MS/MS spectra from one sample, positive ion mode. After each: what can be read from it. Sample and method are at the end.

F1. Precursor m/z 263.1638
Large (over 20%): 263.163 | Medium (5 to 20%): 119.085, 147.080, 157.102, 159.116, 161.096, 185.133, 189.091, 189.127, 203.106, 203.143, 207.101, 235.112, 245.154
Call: Ion formula C16H23O3+; adduct and structure open. It comes off at 12.9 min.
Peak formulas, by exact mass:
  119.085 C9H11+
  147.080 C10H11O+
  157.102 C12H13+
  159.116 C12H15+
  161.096 C11H13O+
  185.133 C14H17+ (loss of C2H6O3)
  189.091 C12H13O2+ (loss of C4H10O)
  189.127 C13H17O+ (loss of C3H6O2)
  203.106 C13H15O2+ (loss of C3H8O)
  203.143 C14H19O+ (loss of C2H4O2)
  207.101 C12H15O3+ (loss of C4H8)
  245.154 C16H21O2+ (loss of H2O)
  263.163 C16H23O3+ precursor

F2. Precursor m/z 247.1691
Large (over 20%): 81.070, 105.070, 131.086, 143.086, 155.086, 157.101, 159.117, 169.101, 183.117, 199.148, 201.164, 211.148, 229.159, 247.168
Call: Ion formula C16H23O2+; adduct and structure open. It comes off at 13.5 min.
Peak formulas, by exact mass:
  81.070 C6H9+
  105.070 C8H9+
  131.086 C10H11+
  143.086 C11H11+
  157.101 C12H13+ (loss of C4H10O2)
  159.117 C12H15+ (loss of C4H8O2)
  169.101 C13H13+ (loss of C3H10O2)
  183.117 C14H15+ (loss of C2H8O2)
  199.148 C15H19+ (loss of CH4O2)
  201.164 C15H21+ (loss of CH2O2)
  211.148 C16H19+ (loss of 2 H2O)
  229.159 C16H21O+ (loss of H2O)
  247.168 C16H23O2+ precursor

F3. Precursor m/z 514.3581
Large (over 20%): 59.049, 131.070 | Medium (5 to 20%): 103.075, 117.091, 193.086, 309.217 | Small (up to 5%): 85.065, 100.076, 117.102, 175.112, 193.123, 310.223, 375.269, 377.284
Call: Likely formula C24H48O10 ([M+NH4]+, ion C24H52NO10+). It comes off at 13.2 min.
Chance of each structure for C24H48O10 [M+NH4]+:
  CC(O)COC(C)COC(C)COC(C)COC(C)COC(C)COC(C)COC(C)C(=O)O (in silico), p=0.16
  CC(O)COC(C)COC(C)COC(C)C(=O)OC(C)COC(C)COC(C)COC(C)CO, p=0.08
  CC(O)COC(C)COC(C)COC(C)COC(C)COC(C)COC(C)COCCC(=O)O, p=0.04
  none of these, p=0.72
Peak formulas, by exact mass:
  59.049 C3H7O+
  103.075 C5H11O2+
  117.091 C6H13O2+
  131.070 C6H11O3+
  193.086 C11H13O3+
  193.123 C12H17O2+

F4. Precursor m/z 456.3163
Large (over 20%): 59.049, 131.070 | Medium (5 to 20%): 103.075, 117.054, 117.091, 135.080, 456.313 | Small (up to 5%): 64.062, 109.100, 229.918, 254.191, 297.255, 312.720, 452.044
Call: Likely formula C21H42O9 ([M+NH4]+, ion C21H46NO9+). It comes off at 11.6 min.
Chance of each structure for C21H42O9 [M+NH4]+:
  CC(O)COC(C)COC(C)COC(C)COC(C)COC(C)COC(C)C(=O)O (in silico), p=0.15
  CC(O)COC(C)COC(C)COC(C)COC(C)COC(C)COCCC(=O)O, p=0.05
  none of these, p=0.80
Peak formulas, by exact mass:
  59.049 C3H7O+
  103.075 C5H11O2+
  117.054 C5H9O3+
  117.091 C6H13O2+
  131.070 C6H11O3+
  135.080 C9H11O+
  456.313 C21H46NO9+ precursor

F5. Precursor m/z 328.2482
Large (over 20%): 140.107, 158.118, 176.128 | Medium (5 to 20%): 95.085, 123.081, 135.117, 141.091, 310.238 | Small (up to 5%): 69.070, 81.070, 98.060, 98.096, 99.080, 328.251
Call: Level 3: C18H33NO4 | [M+H]+ | C1CCCCCCC(=O)NC(CC(C)C)C(O)CC(=O)OC1C or isomer. It comes off at 14.5 min.
Peak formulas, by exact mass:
  123.081 C8H11O+
  135.117 C10H15+
  140.107 C8H14NO+
  158.118 C8H16NO2+
  176.128 C8H18NO3+
  310.238 C18H32NO3+ (loss of H2O)
  328.251 C18H34NO4+ precursor

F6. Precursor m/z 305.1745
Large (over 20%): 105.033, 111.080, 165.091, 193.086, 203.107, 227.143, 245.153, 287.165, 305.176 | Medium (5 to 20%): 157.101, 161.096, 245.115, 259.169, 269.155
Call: Ion formula C18H25O4+; adduct and structure open. It comes off at 12.1 min.
Peak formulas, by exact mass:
  105.033 C7H5O+
  111.080 C7H11O+
  157.101 C12H13+
  161.096 C11H13O+
  165.091 C10H13O2+
  193.086 C11H13O3+
  203.107 C13H15O2+
  227.143 C16H19O+ (loss of C2H6O3)
  245.153 C16H21O2+ (loss of C2H4O2)
  259.169 C17H23O2+ (loss of CH2O2)
  287.165 C18H23O3+ (loss of H2O)
  305.176 C18H25O4+ precursor

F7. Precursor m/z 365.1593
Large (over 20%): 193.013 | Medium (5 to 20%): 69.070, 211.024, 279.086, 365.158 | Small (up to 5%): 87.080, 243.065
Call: Tentative composition C19H25O7+. It comes off at 11.0 min.
Peak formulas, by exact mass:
  69.070 C5H9+
  193.013 C9H5O5+
  211.024 C9H7O6+
  279.086 C14H15O6+ (loss of C5H10O)
  365.158 C19H25O7+ precursor

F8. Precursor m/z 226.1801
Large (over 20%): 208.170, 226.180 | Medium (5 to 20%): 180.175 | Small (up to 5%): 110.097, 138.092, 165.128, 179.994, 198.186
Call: Likely formula C13H23NO2 ([M+H]+, ion C13H24NO2+). It comes off at 11.7 min.
Peak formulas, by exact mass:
  138.092 C8H12NO+ (loss of C5H12O)
  180.175 C12H22N+ (loss of CH2O2)
  198.186 C12H24NO+ (loss of CO)
  208.170 C13H22NO+ (loss of H2O)
  226.180 C13H24NO2+ precursor

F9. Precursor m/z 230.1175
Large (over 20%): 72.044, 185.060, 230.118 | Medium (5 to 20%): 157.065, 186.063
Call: Likely formula C14H15NO2 ([M+H]+, ion C14H16NO2+). It comes off at 13.4 min.
Chance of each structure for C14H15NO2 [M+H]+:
  Cc1oc(-c2ccccc2)cc1C(=O)N(C)C (in silico), p=0.15
  none of these, p=0.85
Peak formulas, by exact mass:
  72.044 C3H6NO+
  157.065 C11H9O+ (loss of C3H7NO)
  185.060 C12H9O2+ (loss of C2H7N)
  230.118 C14H16NO2+ precursor

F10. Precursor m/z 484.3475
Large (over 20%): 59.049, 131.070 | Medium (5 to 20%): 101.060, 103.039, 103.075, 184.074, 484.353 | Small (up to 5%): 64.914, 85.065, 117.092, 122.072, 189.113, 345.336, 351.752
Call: Likely formula C23H46O9 ([M+NH4]+, ion C23H50NO9+). It comes off at 11.8 min.
Peak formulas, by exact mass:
  59.049 C3H7O+
  101.060 C5H9O2+
  103.039 C4H7O3+
  103.075 C5H11O2+
  117.092 C6H13O2+
  131.070 C6H11O3+
  484.353 C23H50NO9+ precursor

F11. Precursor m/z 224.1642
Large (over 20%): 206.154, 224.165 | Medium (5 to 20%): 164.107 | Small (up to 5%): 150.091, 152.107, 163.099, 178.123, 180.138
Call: Likely formula C13H21NO2 ([M+H]+, ion C13H22NO2+). It comes off at 13.0 min.
Peak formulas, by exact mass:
  164.107 C10H14NO+ (loss of C3H8O)
  178.123 C11H16NO+ (loss of C2H6O)
  206.154 C13H20NO+ (loss of H2O)
  224.165 C13H22NO2+ precursor

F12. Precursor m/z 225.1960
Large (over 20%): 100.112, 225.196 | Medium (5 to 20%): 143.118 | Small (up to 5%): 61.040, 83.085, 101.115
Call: C13H24N2O, seen as [M+H]+; assigned to Dicyclohexylurea, O=C(NC1CCCCC1)NC1CCCCC1. It comes off at 13.7 min.
Chance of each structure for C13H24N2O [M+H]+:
  Dicyclohexylurea, O=C(NC1CCCCC1)NC1CCCCC1, p=0.98
  none of these, p=0.02
Peak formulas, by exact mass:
  83.085 C6H11+
  100.112 C6H14N+
  143.118 C7H15N2O+ (loss of C6H10)
  225.196 C13H25N2O+ precursor

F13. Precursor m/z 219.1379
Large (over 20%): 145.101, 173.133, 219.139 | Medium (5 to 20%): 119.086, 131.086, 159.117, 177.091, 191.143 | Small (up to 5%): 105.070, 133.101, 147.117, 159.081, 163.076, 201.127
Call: Ion formula C14H19O2+; adduct and structure open. It comes off at 12.3 min.
Peak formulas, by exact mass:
  119.086 C9H11+
  131.086 C10H11+ (loss of C4H8O2)
  145.101 C11H13+ (loss of C3H6O2)
  147.117 C11H15+ (loss of C3H4O2)
  159.081 C11H11O+ (loss of C3H8O)
  159.117 C12H15+ (loss of C2H4O2)
  173.133 C13H17+ (loss of CH2O2)
  177.091 C11H13O2+ (loss of C3H6)
  191.143 C13H19O+ (loss of CO)
  201.127 C14H17O+ (loss of H2O)
  219.139 C14H19O2+ precursor

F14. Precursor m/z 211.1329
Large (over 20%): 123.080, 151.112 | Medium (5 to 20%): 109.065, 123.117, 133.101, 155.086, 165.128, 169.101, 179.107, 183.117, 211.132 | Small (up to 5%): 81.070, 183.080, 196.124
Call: Ion formula C12H19O3+; adduct and structure open. It comes off at 13.6 min.
Peak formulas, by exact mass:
  109.065 C7H9O+
  123.080 C8H11O+ (loss of C4H8O2)
  123.117 C9H15+ (loss of C3H4O3)
  133.101 C10H13+ (loss of C2H6O3)
  151.112 C10H15O+ (loss of C2H4O2)
  165.128 C11H17O+ (loss of CH2O2)
  179.107 C11H15O2+ (loss of CH4O)
  211.132 C12H19O3+ precursor

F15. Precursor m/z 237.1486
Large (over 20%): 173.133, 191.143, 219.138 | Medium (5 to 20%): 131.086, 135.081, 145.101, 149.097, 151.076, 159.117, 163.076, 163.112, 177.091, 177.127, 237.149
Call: Likely formula C14H20O3 ([M+H]+, ion C14H21O3+). It comes off at 12.3 min.
Peak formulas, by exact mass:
  131.086 C10H11+
  135.081 C9H11O+
  145.101 C11H13+ (loss of C3H8O3)
  149.097 C10H13O+ (loss of C4H8O2)
  151.076 C9H11O2+ (loss of C5H10O)
  159.117 C12H15+ (loss of C2H6O3)
  163.076 C10H11O2+ (loss of C4H10O)
  163.112 C11H15O+ (loss of C3H6O2)
  173.133 C13H17+ (loss of CH2O2 + H2O)
  177.091 C11H13O2+ (loss of C3H8O)
  177.127 C12H17O+ (loss of C2H4O2)
  191.143 C13H19O+ (loss of CH2O2)
  219.138 C14H19O2+ (loss of H2O)
  237.149 C14H21O3+ precursor

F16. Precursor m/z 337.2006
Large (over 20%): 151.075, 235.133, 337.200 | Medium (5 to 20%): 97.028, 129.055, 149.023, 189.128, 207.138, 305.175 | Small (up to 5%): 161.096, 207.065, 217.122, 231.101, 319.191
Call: Ion formula C19H29O5+; adduct and structure open. It comes off at 12.6 min.
Peak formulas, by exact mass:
  97.028 C5H5O2+
  129.055 C6H9O3+
  149.023 C8H5O3+
  151.075 C9H11O2+
  189.128 C13H17O+
  207.138 C13H19O2+
  217.122 C14H17O2+
  235.133 C14H19O3+
  305.175 C18H25O4+ (loss of CH4O)
  337.200 C19H29O5+ precursor

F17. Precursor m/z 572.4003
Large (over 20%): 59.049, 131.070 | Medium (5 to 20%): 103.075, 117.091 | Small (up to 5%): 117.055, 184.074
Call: Likely formula C27H54O11 ([M+NH4]+, ion C27H58NO11+). It comes off at 14.3 min.
Chance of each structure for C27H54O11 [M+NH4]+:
  CC(O)COC(C)COC(C)COC(C)COC(C)COC(C)COC(C)COC(C)COC(C)C(=O)O (in silico), p=0.10
  CC(O)COC(C)COC(C)COC(C)C(=O)OC(C)COC(C)COC(C)COC(C)COC(C)CO, p=0.08
  CC(O)COC(C)COC(C)COC(C)COC(C)COC(C)COC(C)COC(C)COCCC(=O)O, p=0.07
  none of these, p=0.75
Peak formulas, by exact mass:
  59.049 C3H7O+
  103.075 C5H11O2+
  117.091 C6H13O2+
  131.070 C6H11O3+

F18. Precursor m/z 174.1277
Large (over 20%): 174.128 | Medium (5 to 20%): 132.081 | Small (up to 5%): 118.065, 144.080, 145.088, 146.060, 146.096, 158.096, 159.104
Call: C12H15N, seen as [M+H]+. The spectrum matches 2,2,4-Trimethyl-1,2-dihydroquinoline, CC1=CC(C)(C)Nc2ccccc21 (MSI level 2). It comes off at 14.1 min.
Peak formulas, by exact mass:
  118.065 C8H8N+ (loss of C4H8)
  132.081 C9H10N+ (loss of C3H6)
  144.080 C10H10N+ (loss of C2H6)
  145.088 C10H11N+•
  158.096 C11H12N+ (loss of CH4)
  159.104 C11H13N+•
  174.128 C12H16N+ precursor

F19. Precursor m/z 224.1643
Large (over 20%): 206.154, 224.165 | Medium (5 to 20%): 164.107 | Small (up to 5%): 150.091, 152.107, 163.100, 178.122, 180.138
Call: Likely formula C13H21NO2 ([M+H]+, ion C13H22NO2+). It comes off at 12.6 min.
Peak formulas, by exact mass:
  164.107 C10H14NO+ (loss of C3H8O)
  178.122 C11H16NO+ (loss of C2H6O)
  206.154 C13H20NO+ (loss of H2O)
  224.165 C13H22NO2+ precursor

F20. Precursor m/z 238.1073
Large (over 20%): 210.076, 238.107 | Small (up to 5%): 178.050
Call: Ion formula C12H16NO4+; adduct and structure open. It comes off at 12.0 min.
Chance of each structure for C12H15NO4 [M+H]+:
  5-O-ethyl 3-O-methyl 2,6-dimethylpyridine-3,5-dicarboxylate, CCOC(=O)c1cc(C(=O)OC)c(C)nc1C, p=0.21
  none of these, p=0.79
Peak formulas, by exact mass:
  210.076 C10H12NO4+ (loss of C2H4)
  238.107 C12H16NO4+ precursor

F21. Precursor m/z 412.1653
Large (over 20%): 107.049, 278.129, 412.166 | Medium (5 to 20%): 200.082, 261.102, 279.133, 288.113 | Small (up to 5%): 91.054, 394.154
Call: Putatively Coelenteramide (C25H21N3O3, [M+H]+): OC(Cc1ccc(O)cc1)=Nc1ncc(-c2ccc(O)cc2)nc1Cc1ccccc1. It comes off at 12.9 min.
Peak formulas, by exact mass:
  91.054 C7H7+ benzyl/tropylium
  107.049 C7H7O+ hydroxybenzyl
  200.082 C11H10N3O+
  261.102 C17H13N2O+
  278.129 C17H16N3O+
  288.113 C18H14N3O+
  394.154 C25H20N3O2+ (loss of H2O)
  412.166 C25H22N3O3+ precursor

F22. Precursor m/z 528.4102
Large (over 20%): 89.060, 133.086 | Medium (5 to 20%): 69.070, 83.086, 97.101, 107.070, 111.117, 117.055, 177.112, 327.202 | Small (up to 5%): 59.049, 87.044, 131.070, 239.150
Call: Likely formula C26H54O9 ([M+NH4]+, ion C26H58NO9+). It comes off at 14.5 min.
Chance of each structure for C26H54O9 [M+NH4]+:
  CCCCCCCCCCC(O)COCCOCCOCCOCCOCCOCCOCCO, p=0.15
  OCCCCCCCCCCCCOCCOCCOCCOCCOCCOCCOCCO (in silico), p=0.05
  CCCCCCCCCCCC(O)OCCOCCOCCOCCOCCOCCOCCO (in silico), p=0.03
  none of these, p=0.77
Peak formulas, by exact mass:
  59.049 C3H7O+
  69.070 C5H9+
  83.086 C6H11+
  89.060 C4H9O2+
  97.101 C7H13+
  107.070 C4H11O3+
  111.117 C8H15+
  117.055 C5H9O3+
  131.070 C6H11O3+
  133.086 C6H13O3+
  177.112 C8H17O4+
  327.202 C14H31O8+

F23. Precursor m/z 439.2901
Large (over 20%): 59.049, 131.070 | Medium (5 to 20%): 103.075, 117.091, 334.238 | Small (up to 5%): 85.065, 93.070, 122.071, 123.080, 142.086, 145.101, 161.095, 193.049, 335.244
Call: Likely formula C21H42O9 ([M+H]+, ion C21H43O9+). It comes off at 11.7 min.
Chance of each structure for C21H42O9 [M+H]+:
  CC(O)COC(C)COC(C)COC(C)COC(C)COC(C)COC(C)C(=O)O (in silico), p=0.17
  CC(O)COC(C)COC(C)COC(C)COC(C)COC(C)COCCC(=O)O, p=0.08
  none of these, p=0.75
Peak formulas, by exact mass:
  59.049 C3H7O+
  85.065 C5H9O+
  103.075 C5H11O2+
  117.091 C6H13O2+
  131.070 C6H11O3+

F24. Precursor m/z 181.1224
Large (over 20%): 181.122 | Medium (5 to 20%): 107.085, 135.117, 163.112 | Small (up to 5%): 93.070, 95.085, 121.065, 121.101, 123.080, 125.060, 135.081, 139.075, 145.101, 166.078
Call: [M+H]+, C11H16O2, CC1(C)CCCC2(C)OC(=O)C=C12, Dihydroactinidiolide [level 2]. It comes off at 11.9 min.
Peak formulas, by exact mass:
  93.070 C7H9+ (loss of C4H8O2)
  95.085 C7H11+ (loss of C4H6O2)
  107.085 C8H11+ (loss of C3H6O2)
  121.065 C8H9O+ (loss of C3H8O)
  121.101 C9H13+ (loss of C2H4O2)
  123.080 C8H11O+ (loss of C3H6O)
  125.060 C7H9O2+ (loss of C4H8)
  135.117 C10H15+ (loss of CH2O2)
  139.075 C8H11O2+ (loss of C3H6)
  145.101 C11H13+ (loss of 2 H2O)
  163.112 C11H15O+ (loss of H2O)
  181.122 C11H17O2+ precursor

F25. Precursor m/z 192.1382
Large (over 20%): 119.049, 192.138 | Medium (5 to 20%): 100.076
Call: Ion formula C12H18NO+; adduct and structure open. It comes off at 11.9 min.
Peak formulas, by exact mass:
  100.076 C5H10NO+ (loss of C7H8)
  119.049 C8H7O+ (loss of C4H11N)
  192.138 C12H18NO+ precursor

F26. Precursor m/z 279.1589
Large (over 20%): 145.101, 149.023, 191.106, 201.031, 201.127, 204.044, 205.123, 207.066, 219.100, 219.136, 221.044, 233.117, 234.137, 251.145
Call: Ion formula C16H23O4+; adduct and structure open. It comes off at 11.2 min.
Chance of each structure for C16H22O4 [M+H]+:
  Dibutyl phthalate, CCCCOC(=O)c1ccccc1C(=O)OCCCC, p=0.07
  di-sec-butyl phthalate, CCC(C)OC(=O)c1ccccc1C(=O)OC(C)CC, p=0.03
  none of these, p=0.90
Peak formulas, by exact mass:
  145.101 C11H13+
  149.023 C8H5O3+
  191.106 C12H15O2+ (loss of C4H8O2)
  201.127 C14H17O+ (loss of C2H6O3)
  205.123 C13H17O2+ (loss of C3H6O2)
  207.066 C11H11O4+ (loss of C5H12)
  233.117 C14H17O3+ (loss of C2H6O)

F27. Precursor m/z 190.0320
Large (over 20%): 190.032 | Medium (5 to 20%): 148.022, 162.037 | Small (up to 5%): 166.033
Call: Ion formula C10H8NOS+; adduct and structure open. It comes off at 12.1 min.
Chance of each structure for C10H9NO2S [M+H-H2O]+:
  3-(1,3-benzothiazol-2-yl)propanoic acid, O=C(O)CCc1nc2ccccc2s1, p=0.37
  none of these, p=0.63
Peak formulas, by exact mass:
  148.022 C8H6NS+ (loss of C2H2O)
  162.037 C9H8NS+ (loss of CO)
  190.032 C10H8NOS+ precursor

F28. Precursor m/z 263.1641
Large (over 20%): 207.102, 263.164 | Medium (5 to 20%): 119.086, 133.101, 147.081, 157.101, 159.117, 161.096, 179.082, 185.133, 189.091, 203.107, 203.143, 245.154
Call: Ion formula C16H23O3+; adduct and structure open. It comes off at 11.9 min.
Peak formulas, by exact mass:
  119.086 C9H11+
  133.101 C10H13+
  147.081 C10H11O+
  157.101 C12H13+
  159.117 C12H15+
  161.096 C11H13O+
  185.133 C14H17+ (loss of C2H6O3)
  189.091 C12H13O2+ (loss of C4H10O)
  203.107 C13H15O2+ (loss of C3H8O)
  203.143 C14H19O+ (loss of C2H4O2)
  207.102 C12H15O3+ (loss of C4H8)
  245.154 C16H21O2+ (loss of H2O)
  263.164 C16H23O3+ precursor

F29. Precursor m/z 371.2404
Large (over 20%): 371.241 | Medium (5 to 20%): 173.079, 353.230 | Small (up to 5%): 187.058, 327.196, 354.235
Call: Likely formula C18H36O6 ([M+Na]+, ion C18H36NaO6+). It comes off at 13.9 min.
Peak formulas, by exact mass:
  173.079 C6H14NaO4+
  187.058 C6H12NaO5+
  353.230 C18H34NaO5+ (loss of H2O)
  371.241 C18H36NaO6+ precursor

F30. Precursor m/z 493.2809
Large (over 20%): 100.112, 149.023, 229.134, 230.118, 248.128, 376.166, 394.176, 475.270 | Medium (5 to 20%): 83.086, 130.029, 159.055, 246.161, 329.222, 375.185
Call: Ion formula C28H37N4O4+; adduct and structure open. It comes off at 11.1 min.
Peak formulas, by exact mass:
  83.086 C6H11+
  100.112 C6H14N+
  149.023 C8H5O3+
  159.055 C9H7N2O+
  229.134 C14H17N2O+
  230.118 C14H16NO2+
  246.161 C14H20N3O+
  248.128 C14H18NO3+
  329.222 C20H29N2O2+
  375.185 C27H23N2+
  376.166 C22H22N3O3+
  394.176 C22H24N3O4+ (loss of C6H13N)
  475.270 C28H35N4O3+ (loss of H2O)

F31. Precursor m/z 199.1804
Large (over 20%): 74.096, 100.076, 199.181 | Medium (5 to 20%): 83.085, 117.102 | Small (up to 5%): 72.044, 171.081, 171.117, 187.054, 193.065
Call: Likely formula C11H22N2O ([M+H]+, ion C11H23N2O+). It comes off at 11.5 min.
Chance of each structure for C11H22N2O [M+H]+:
  3-cyclohexyl-1,1-diethylurea, CCN(CC)C(=O)NC1CCCCC1, p=0.46
  none of these, p=0.54
Peak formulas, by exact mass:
  74.096 C4H12N+
  83.085 C6H11+
  100.076 C5H10NO+ (loss of C6H13N)
  117.102 C5H13N2O+ (loss of C6H10)
  199.181 C11H23N2O+ precursor

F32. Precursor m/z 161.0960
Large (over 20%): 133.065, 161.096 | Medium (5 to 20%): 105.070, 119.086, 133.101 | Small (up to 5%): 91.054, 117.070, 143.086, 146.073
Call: Ion formula C11H13O+; adduct and structure open. It comes off at 12.0 min.
Peak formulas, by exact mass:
  91.054 C7H7+ (loss of C4H6O)
  105.070 C8H9+ (loss of C3H4O)
  117.070 C9H9+ (loss of C2H4O)
  119.086 C9H11+ (loss of C2H2O)
  133.065 C9H9O+ (loss of C2H4)
  133.101 C10H13+ (loss of CO)
  143.086 C11H11+ (loss of H2O)
  161.096 C11H13O+ precursor

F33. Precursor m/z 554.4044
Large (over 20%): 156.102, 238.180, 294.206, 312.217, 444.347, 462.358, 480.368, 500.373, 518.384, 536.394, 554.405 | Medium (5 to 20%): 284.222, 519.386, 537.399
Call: Ion formula C31H56NO7+; adduct and structure open. It comes off at 12.5 min.
Peak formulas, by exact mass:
  156.102 C8H14NO2+
  238.180 C14H24NO2+
  284.222 C16H30NO3+
  294.206 C17H28NO3+
  312.217 C17H30NO4+
  444.347 C28H46NO3+
  462.358 C28H48NO4+ (loss of C3H8O3)
  480.368 C28H50NO5+ (loss of C3H6O2)
  500.373 C31H50NO4+ (loss of 3 H2O)
  518.384 C31H52NO5+ (loss of 2 H2O)
  536.394 C31H54NO6+ (loss of H2O)
  554.405 C31H56NO7+ precursor

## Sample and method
Source given for the study: environmental samples
MS platform: Q Exactive
Preparation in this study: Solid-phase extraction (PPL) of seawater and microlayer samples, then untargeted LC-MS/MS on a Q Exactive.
Run details: setting: seaspray mesocosm; extract: solid-phase extraction (PPL); material: total organic matter
Dataset: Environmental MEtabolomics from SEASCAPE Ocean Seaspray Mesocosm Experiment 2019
